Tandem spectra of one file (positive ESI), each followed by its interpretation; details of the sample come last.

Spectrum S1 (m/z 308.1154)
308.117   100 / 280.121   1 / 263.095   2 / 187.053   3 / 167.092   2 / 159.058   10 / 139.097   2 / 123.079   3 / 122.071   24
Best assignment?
The ion is C13H18N5O2S+. Estimated probability 0.91. Elutes at 45 s.
Fragment ions: 122.071: C6H8N3+; 123.079: C6H9N3+•; 139.097: C6H11N4+; 159.058: C6H11N2OS+; 167.092: C7H11N4O+; 187.053: C7H11N2O2S+; 263.095: C12H15N4OS+ loss of CH3NO; 280.121: C12H18N5OS+ loss of CO; 308.117: C13H18N5O2S+ precursor

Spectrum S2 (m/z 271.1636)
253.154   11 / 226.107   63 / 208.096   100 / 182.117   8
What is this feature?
Ion C13H23N2O4+, likely [M+H]+ of C13H22N2O4; structure open. Estimated probability 0.76. Elutes at 51 s.
Fragment ions: 182.117: C10H16NO2+ loss of C3H7NO2; 208.096: C11H14NO3+ loss of C2H9NO; 226.107: C11H16NO4+ loss of C2H7N; 253.154: C13H21N2O3+ loss of H2O

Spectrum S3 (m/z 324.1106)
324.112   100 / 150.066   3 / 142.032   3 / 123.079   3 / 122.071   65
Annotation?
The ion is C13H18N5O3S+. Estimated probability 0.94. Elutes at 56 s.
Fragment ions: 122.071: C6H8N3+; 123.079: C8H11O+; 142.032: C6H8NOS+; 150.066: C7H8N3O+; 324.112: C13H18N5O3S+ precursor

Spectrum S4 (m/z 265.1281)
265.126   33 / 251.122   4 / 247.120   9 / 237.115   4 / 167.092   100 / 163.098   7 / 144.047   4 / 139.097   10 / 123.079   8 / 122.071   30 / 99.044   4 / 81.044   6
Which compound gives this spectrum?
Ion C12H17N4O3+, likely [M+H]+ of C12H16N4O3; structure open. Estimated probability 0.74. Elutes at 59 s.
Fragment ions: 81.044: C4H5N2+; 99.044: C5H7O2+; 122.071: C6H8N3+; 139.097: C6H11N4+; 163.098: C8H11N4+; 167.092: C7H11N4O+ loss of C5H6O2; 265.126: C12H17N4O3+ precursor

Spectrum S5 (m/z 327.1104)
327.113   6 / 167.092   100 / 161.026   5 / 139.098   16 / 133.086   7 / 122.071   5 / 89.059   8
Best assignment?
The ion is C13H19N4O4S+. This ion alone may not settle the call. Estimated probability 0.91. Elutes at 68 s.
Fragment ions: 89.059: C4H9O2+; 122.071: C6H8N3+; 133.086: C6H13O3+; 139.098: C6H11N4+; 161.026: C6H9O3S+; 167.092: C7H11N4O+; 327.113: C13H19N4O4S+ precursor

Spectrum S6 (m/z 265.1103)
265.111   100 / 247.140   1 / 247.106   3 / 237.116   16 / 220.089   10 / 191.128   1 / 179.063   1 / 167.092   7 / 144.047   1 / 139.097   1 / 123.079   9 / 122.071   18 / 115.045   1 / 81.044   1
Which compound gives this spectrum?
The ion is C12H17N4OS+. Estimated probability 0.93. Elutes at 72 s.
Fragment ions: 81.044: C4H5N2+; 122.071: C6H8N3+; 123.079: C6H9N3+•; 139.097: C6H11N4+; 144.047: C6H10NOS+; 167.092: C7H11N4O+ loss of C5H6S; 179.063: C9H11N2S+ loss of C3H6N2O; 191.128: C10H15N4+ loss of C2H2OS; 220.089: C11H14N3S+ loss of CH3NO; 237.116: C11H17N4S+ loss of CO; 265.111: C12H17N4OS+ precursor

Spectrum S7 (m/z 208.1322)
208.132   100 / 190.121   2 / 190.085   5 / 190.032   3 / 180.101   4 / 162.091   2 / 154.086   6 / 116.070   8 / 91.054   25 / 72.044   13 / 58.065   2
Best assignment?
The ion is C12H18NO2+. Estimated probability 0.98. Elutes at 74 s.
Fragment ions: 58.065: C3H8N+; 72.044: C3H6NO+; 91.054: C7H7+; 116.070: C5H10NO2+ loss of C7H8; 154.086: C8H12NO2+ loss of C4H6; 162.091: C10H12NO+ loss of C2H6O; 180.101: C10H14NO2+ loss of C2H4; 190.121: C12H16NO+ loss of H2O; 208.132: C12H18NO2+ precursor

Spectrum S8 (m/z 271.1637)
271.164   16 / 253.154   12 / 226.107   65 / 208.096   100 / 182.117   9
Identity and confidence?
Ion C13H23N2O4+, likely [M+H]+ of C13H22N2O4; structure open. Estimated probability 0.76. Elutes at 92 s.
Fragment ions: 182.117: C10H16NO2+ loss of C3H7NO2; 208.096: C11H14NO3+ loss of C2H9NO; 226.107: C11H16NO4+ loss of C2H7N; 253.154: C13H21N2O3+ loss of H2O; 271.164: C13H23N2O4+ precursor

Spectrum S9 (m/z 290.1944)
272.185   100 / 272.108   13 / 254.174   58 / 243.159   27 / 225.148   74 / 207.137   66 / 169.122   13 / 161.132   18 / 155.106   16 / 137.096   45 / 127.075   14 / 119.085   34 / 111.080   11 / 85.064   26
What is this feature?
The ion is C14H28NO5+. Estimated probability 0.99. Elutes at 97 s.
Fragment ions: 85.064: C5H9O+; 111.080: C7H11O+; 119.085: C9H11+; 127.075: C7H11O2+; 137.096: C9H13O+; 155.106: C9H15O2+; 161.132: C12H17+; 169.122: C10H17O2+; 207.137: C13H19O2+ loss of CH9NO3; 225.148: C13H21O3+ loss of CH7NO2; 243.159: C13H23O4+ loss of CH5NO; 254.174: C14H24NO3+ loss of 2 H2O; 272.185: C14H26NO4+ loss of H2O

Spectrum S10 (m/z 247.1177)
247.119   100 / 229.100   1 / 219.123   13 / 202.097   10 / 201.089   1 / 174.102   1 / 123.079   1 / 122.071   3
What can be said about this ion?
The ion is C12H15N4O2+. Estimated probability 0.99. Elutes at 103 s.
Fragment ions: 122.071: C6H8N3+; 174.102: C10H12N3+ loss of C2H3NO2; 202.097: C11H12N3O+ loss of CH3NO; 219.123: C11H15N4O+ loss of CO; 247.119: C12H15N4O2+ precursor

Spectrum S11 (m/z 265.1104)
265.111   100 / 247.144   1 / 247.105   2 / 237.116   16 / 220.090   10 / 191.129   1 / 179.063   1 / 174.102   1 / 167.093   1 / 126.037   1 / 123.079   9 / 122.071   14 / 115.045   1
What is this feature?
The ion is C12H17N4OS+. Estimated probability 0.93. Elutes at 110 s.
Fragment ions: 122.071: C6H8N3+; 123.079: C6H9N3+•; 126.037: C6H8NS+; 167.093: C7H11N4O+ loss of C5H6S; 174.102: C10H12N3+ loss of C2H5NOS; 179.063: C9H11N2S+ loss of C3H6N2O; 191.129: C10H15N4+ loss of C2H2OS; 220.090: C11H14N3S+ loss of CH3NO; 237.116: C11H17N4S+ loss of CO; 265.111: C12H17N4OS+ precursor

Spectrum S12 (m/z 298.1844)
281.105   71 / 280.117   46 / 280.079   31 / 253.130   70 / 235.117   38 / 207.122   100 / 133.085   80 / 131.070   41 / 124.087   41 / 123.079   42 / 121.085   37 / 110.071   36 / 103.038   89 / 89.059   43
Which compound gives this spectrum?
Ion C12H28NO7+, likely [M+NH4]+ of C12H24O7; structure open. Estimated probability 0.91. Elutes at 152 s.
Structure candidates for C12H24O7 [M+NH4]+, most likely first: 18% CCOC(=O)COCCOCCOCCOCCO; 82% none of these
Fragment ions: 89.059: C4H9O2+; 103.038: C4H7O3+; 121.085: C5H13O3+; 131.070: C6H11O3+; 133.085: C6H13O3+; 207.122: C9H19O5+ loss of C3H9NO2; 235.117: C10H19O6+ loss of C2H9NO

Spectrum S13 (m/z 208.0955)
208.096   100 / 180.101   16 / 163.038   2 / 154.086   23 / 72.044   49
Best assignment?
The ion is C11H14NO3+. Estimated probability 1.00. Elutes at 177 s.
Fragment ions: 72.044: C3H6NO+; 154.086: C8H12NO2+ loss of C3H2O; 163.038: C9H7O3+ loss of C2H7N; 180.101: C10H14NO2+ loss of CO; 208.096: C11H14NO3+ precursor

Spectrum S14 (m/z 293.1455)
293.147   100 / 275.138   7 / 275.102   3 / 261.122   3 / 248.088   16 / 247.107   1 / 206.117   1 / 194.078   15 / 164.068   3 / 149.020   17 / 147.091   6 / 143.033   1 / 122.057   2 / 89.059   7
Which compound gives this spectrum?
The ion is C13H22N2NaO4+. This ion alone may not settle the call. Estimated probability 0.92. Elutes at 178 s.
Fragment ions: 89.059: C4H9O2+; 122.057: C5H9NNaO+; 143.033: C6H7O4+; 147.091: C9H11N2+; 149.020: C6H6NaO3+; 164.068: C7H11NNaO2+; 194.078: C8H13NNaO3+ loss of C5H9NO; 206.117: C12H16NO2+ loss of CH6NNaO2; 248.088: C11H15NNaO4+ loss of C2H7N; 293.147: C13H22N2NaO4+ precursor

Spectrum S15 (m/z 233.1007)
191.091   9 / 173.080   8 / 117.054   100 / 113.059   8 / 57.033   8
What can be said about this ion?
The ion is C10H17O6+. Estimated probability 1.00. Elutes at 191 s.
Fragment ions: 57.033: C3H5O+; 113.059: C6H9O2+; 117.054: C5H9O3+; 173.080: C8H13O4+ loss of C2H4O2; 191.091: C8H15O5+ loss of C2H2O

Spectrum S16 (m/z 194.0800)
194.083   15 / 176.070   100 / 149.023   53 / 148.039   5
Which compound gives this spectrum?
Ion C10H12NO3+, likely [M+H]+ of C10H11NO3; structure open. Estimated probability 0.92. Elutes at 193 s.
Structure candidates for C10H11NO3 [M+H]+, most likely first: 10% 2-(dimethylcarbamoyl)benzoic acid, CN(C)C(=O)c1ccccc1C(=O)O; 7% 2-(ethylcarbamoyl)benzoic acid, CCNC(=O)c1ccccc1C(=O)O (in silico); 83% none of these
Fragment ions: 148.039: C8H6NO2+ loss of C2H6O; 149.023: C8H5O3+ loss of C2H7N; 176.070: C10H10NO2+ loss of H2O

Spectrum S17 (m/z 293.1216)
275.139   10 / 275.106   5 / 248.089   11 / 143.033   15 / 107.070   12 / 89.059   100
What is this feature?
Ion C12H21O8+, likely [M+H]+ of C12H20O8; structure open. Estimated probability 0.97. Elutes at 201 s.
Structure candidates for C12H20O8 [M+H]+, most likely first: 49% bis[2-(2-hydroxyethoxy)ethyl] (Z)-but-2-enedioate, O=C(C=CC(=O)OCCOCCO)OCCOCCO; 4% bis(4,4-dihydroxybutyl) (Z)-but-2-enedioate, O=C(C=CC(=O)OCCCC(O)O)OCCCC(O)O; 47% none of these
Fragment ions: 89.059: C4H9O2+; 107.070: C4H11O3+; 143.033: C6H7O4+

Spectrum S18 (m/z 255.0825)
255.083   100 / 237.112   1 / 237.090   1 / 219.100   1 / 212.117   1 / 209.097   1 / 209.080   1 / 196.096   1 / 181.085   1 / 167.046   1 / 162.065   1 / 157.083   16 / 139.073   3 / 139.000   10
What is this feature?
Ion C10H16NaO6+, likely [M+Na]+ of C10H16O6; structure open. Estimated probability 0.97. Elutes at 215 s.
Fragment ions: 139.000: C4H4NaO4+; 139.073: C6H12NaO2+; 157.083: C6H14NaO3+ loss of C4H2O3; 181.085: C10H13O3+ loss of H3NaO3; 255.083: C10H16NaO6+ precursor

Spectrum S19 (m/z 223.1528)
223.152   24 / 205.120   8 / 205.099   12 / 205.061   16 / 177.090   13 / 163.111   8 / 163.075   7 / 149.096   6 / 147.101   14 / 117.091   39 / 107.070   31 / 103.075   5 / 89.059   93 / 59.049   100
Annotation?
Ion C10H23O5+, likely [M+H]+ of C10H22O5; structure open. Estimated probability 1.00. Elutes at 225 s.
Fragment ions: 59.049: C3H7O+; 89.059: C4H9O2+; 103.075: C5H11O2+; 107.070: C4H11O3+; 117.091: C6H13O2+; 147.101: C7H15O3+ loss of C3H8O2; 223.152: C10H23O5+ precursor

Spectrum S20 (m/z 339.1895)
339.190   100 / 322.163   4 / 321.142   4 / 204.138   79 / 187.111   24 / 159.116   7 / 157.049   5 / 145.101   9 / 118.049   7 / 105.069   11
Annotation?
C17H27N2O5+ fits the precursor and fragments; [M+H]+ of C17H26N2O5. Structure not assigned. Elutes at 237 s.
Fragment ions: 105.069: C8H9+; 118.049: C4H8NO3+; 145.101: C11H13+; 157.049: C7H9O4+; 159.116: C12H15+; 187.111: C13H15O+; 204.138: C13H18NO+; 322.163: C17H24NO5+ loss of NH3; 339.190: C17H27N2O5+ precursor

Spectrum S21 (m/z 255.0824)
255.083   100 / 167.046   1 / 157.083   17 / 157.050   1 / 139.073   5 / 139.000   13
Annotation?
Ion C10H16NaO6+, likely [M+Na]+ of C10H16O6; structure open. Estimated probability 1.00. Elutes at 241 s.
Structure candidates for C10H16O6 [M+Na]+, most likely first: 14% 4-[2,2-bis(hydroxymethyl)butoxy]-4-oxobut-2-enoic acid, CCC(CO)(CO)COC(=O)C=CC(=O)O; 7% 4-[2-(2-hydroxypropoxy)propoxy]-4-oxobut-2-enoic acid, CC(O)COC(C)COC(=O)C=CC(=O)O; 4% COCC(C)(COC)OC(=O)C=CC(=O)O; 75% none of these
Fragment ions: 139.000: C4H4NaO4+; 139.073: C6H12NaO2+; 157.083: C6H14NaO3+ loss of C4H2O3; 255.083: C10H16NaO6+ precursor

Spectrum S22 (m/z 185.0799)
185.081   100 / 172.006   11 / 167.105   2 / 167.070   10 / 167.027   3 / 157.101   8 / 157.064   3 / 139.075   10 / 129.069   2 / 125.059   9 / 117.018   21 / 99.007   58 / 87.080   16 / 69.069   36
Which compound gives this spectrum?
The ion is C9H13O4+. Estimated probability 1.00. Elutes at 251 s.
Fragment ions: 69.069: C5H9+; 87.080: C5H11O+ loss of C4H2O3; 99.007: C4H3O3+ loss of C5H10O; 117.018: C4H5O4+ loss of C5H8; 125.059: C7H9O2+ loss of C2H4O2; 139.075: C8H11O2+ loss of CH2O2; 167.070: C9H11O3+ loss of H2O; 185.081: C9H13O4+ precursor

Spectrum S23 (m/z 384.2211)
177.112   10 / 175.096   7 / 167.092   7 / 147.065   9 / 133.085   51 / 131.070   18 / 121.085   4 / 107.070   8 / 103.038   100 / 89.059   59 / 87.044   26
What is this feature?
Ion C16H34NO9+, likely [M+NH4]+ of C16H30O9; structure open. Estimated probability 0.91. Elutes at 256 s.
Structure candidates for C16H30O9 [M+NH4]+, most likely first: 19% O=C1COCCOCCOCCOCCOCCOCCOCCO1 (in silico); 81% none of these
Fragment ions: 87.044: C4H7O2+; 89.059: C4H9O2+; 103.038: C4H7O3+; 107.070: C4H11O3+; 121.085: C5H13O3+; 131.070: C6H11O3+; 133.085: C6H13O3+; 147.065: C6H11O4+; 175.096: C8H15O4+; 177.112: C8H17O4+

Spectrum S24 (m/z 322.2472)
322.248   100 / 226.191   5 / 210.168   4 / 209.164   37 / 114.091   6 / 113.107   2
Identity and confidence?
Ion formula probably C18H32N3O2+. Estimated probability 0.83. Elutes at 260 s.
Fragment ions: 113.107: C6H13N2+; 114.091: C6H12NO+; 209.164: C12H21N2O+; 226.191: C12H24N3O+ loss of C6H8O; 322.248: C18H32N3O2+ precursor

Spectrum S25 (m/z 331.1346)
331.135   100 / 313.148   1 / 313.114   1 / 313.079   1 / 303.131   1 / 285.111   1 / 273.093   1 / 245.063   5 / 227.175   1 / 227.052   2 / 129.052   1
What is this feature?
Ion C13H24NaO8+, likely [M+Na]+ of C13H24O8; structure open. Estimated probability 0.91. Elutes at 265 s.
Fragment ions: 129.052: C4H10NaO3+; 227.052: C8H12NaO6+; 245.063: C8H14NaO7+ loss of C5H10O; 273.093: C10H18NaO7+ loss of C3H6O; 331.135: C13H24NaO8+ precursor

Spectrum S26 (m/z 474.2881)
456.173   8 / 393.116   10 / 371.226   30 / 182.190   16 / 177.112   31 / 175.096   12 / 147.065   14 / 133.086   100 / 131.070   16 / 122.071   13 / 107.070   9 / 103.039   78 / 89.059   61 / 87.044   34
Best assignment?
Ion C20H44NO11+, likely [M+NH4]+ of C20H40O11; structure open. Estimated probability 0.94. Elutes at 292 s.
Structure candidates for C20H40O11 [M+NH4]+, most likely first: 19% CCOC(=O)COCCOCCOCCOCCOCCOCCOCCOCCO (in silico); 81% none of these
Fragment ions: 87.044: C4H7O2+; 89.059: C4H9O2+; 103.039: C4H7O3+; 107.070: C4H11O3+; 131.070: C6H11O3+; 133.086: C6H13O3+; 147.065: C6H11O4+; 175.096: C8H15O4+; 177.112: C8H17O4+; 182.190: C12H24N+; 371.226: C16H35O9+

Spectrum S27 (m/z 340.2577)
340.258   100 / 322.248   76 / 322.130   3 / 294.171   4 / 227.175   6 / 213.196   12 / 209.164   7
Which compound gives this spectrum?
Ion C18H34N3O3+, likely [M+H]+ of C18H33N3O3; structure open. Estimated probability 0.94. Elutes at 297 s.
Structure candidates for C18H33N3O3 [M+H]+, most likely first: 18% O=C1CCCCCNC(=O)CCCCC(=O)NCCCCCCN1 (in silico); 16% O=C1CCCCCNC(=O)CCCCCNC(=O)CCCCCN1; 66% none of these
Fragment ions: 209.164: C12H21N2O+; 213.196: C12H25N2O+; 227.175: C12H23N2O2+; 322.248: C18H32N3O2+ loss of H2O; 340.258: C18H34N3O3+ precursor

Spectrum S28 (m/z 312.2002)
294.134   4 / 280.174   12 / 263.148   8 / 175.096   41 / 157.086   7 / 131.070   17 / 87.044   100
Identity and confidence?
Ion C13H30NO7+, likely [M+NH4]+ of C13H26O7; structure open. Estimated probability 0.99. Elutes at 303 s.
Structure candidates for C13H26O7 [M+NH4]+, most likely first: 18% COCCOCCOCCOCCOCCOC(C)=O; 7% 2-methoxy-1,4,7,10,13,16-hexaoxacyclooctadecane, COC1COCCOCCOCCOCCOCCO1; 3% COCCOCCOCCOCCOCCOCC=O; 72% none of these
Fragment ions: 87.044: C4H7O2+; 131.070: C6H11O3+; 157.086: C8H13O3+; 263.148: C12H23O6+ loss of CH7NO; 280.174: C12H26NO6+ loss of CH4O

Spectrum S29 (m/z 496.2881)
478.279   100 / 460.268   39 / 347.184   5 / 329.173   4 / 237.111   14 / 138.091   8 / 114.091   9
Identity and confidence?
The ion is C26H42NO8+. Estimated probability 0.99. Elutes at 305 s.
Fragment ions: 114.091: C6H12NO+; 138.091: C8H12NO+; 237.111: C13H17O4+; 347.184: C20H27O5+; 460.268: C26H38NO6+ loss of 2 H2O; 478.279: C26H40NO7+ loss of H2O

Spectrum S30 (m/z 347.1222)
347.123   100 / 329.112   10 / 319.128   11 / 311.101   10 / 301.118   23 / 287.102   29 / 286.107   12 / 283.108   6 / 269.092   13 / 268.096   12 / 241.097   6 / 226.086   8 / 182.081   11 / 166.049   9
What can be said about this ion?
Ion C17H19N2O6+, likely [M+H]+ of C17H18N2O6; structure open. Estimated probability 0.80. Elutes at 309 s.
Fragment ions: 166.049: C8H8NO3+; 182.081: C9H12NO3+; 226.086: C14H12NO2+; 268.096: C16H14NO3+ loss of CH5NO3; 269.092: C15H13N2O3+ loss of C2H6O3; 283.108: C16H15N2O3+ loss of CH2O2 + H2O; 286.107: C16H16NO4+ loss of CH3NO2; 287.102: C15H15N2O4+ loss of C2H4O2; 301.118: C16H17N2O4+ loss of CH2O2; 311.101: C17H15N2O4+ loss of 2 H2O; 319.128: C16H19N2O5+ loss of CO; 329.112: C17H17N2O5+ loss of H2O; 347.123: C17H19N2O6+ precursor

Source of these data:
Source given for the study: environmental samples
Mass spectrometer: LTQ Orbitrap Elite
Preparation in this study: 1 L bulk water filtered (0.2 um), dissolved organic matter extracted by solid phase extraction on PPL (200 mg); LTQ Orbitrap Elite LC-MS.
Extract: solid phase extraction, PPL 200 mg
Material: bulk seawater dissolved organic matter
Title: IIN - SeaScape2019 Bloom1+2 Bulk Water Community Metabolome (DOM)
